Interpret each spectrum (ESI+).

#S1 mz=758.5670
73.095(52); 113.133(63) C8H17+; 125.001(46) C2H6O4P+; 162.853(54); 184.072(999); 185.074(128); 295.158(42); 327.236(52); 437.192(79); 499.093(71); 511.200(44); 581.384(47); 673.098(52); 758.572(161) C42H81NO8P+ precursor
Call: Level 3: PC 34:2 | C42H80NO8P | [M+H]+. Sum composition; the individual chains are not resolved. It comes off at 5.8 min.

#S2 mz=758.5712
161.893(163); 184.072(999); 184.113(126) C13H14N+; 197.138(173); 238.080(124); 241.031(140); 371.238(124) C27H31O+; 413.757(180); 415.251(138); 437.194(341); 468.308(152) C22H47NO7P+; 517.043(145); 526.815(131); 758.561(194) C42H81NO8P+ precursor
Call: Level 3: PC 34:2 | C42H80NO8P | [M+H]+. Sum composition; the individual chains are not resolved. It comes off at 5.4 min.

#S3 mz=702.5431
165.112(281) C7H17O4+; 166.096(293); 167.095(91); 184.072(919); 265.256(149); 279.270(166) C19H35O+; 280.273(84); 313.273(110) C19H37O3+; 314.276(86); 339.288(999) C21H39O3+; 340.292(230); 364.261(382); 561.537(83) C34H74O3P+; 562.539(73)
Call: The ion is C39H77NO7P+. Class: Glycerophospholipids. (p = 1.00). It comes off at 13.1 min.

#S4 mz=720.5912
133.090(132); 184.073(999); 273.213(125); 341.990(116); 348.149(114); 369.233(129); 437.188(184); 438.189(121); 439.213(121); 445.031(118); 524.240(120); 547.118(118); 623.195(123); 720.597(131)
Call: Level 3: PC O-32:0 | C40H82NO7P | [M+H]+. It comes off at 5.8 min.

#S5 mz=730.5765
184.072(519); 263.230(120); 265.250(136); 270.986(125); 288.268(113) C20H34N+; 290.306(122); 307.283(115); 310.329(118); 337.275(240); 339.289(999) C21H39O3+; 392.290(245) C20H43NO4P+; 494.565(145) C34H72N+; 591.522(125); 591.578(233)
Call: Tentative composition C41H81NO7P+. Class: Glycerophospholipids. (p = 0.79). It comes off at 12.9 min.

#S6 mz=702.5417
121.101(114) C9H13+; 127.151(112); 166.094(146); 184.070(237); 247.242(185) C18H31+; 279.261(254); 280.275(116); 313.269(143); 337.272(105) C21H37O3+; 339.288(999) C21H39O3+; 340.292(245); 364.259(261) C18H39NO4P+; 561.525(142) C37H69O3+; 562.542(116)
Call: The ion is C39H77NO7P+. Class: Glycerophospholipids. (p = 0.99). It comes off at 10.7 min.

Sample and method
Species named by the depositors: Pseudomonas aeruginosa group
MS platform: maXis
Material: sputum (uncultured)
Dataset: WinCF pH Experiments
Keywords: cystic fibrosis
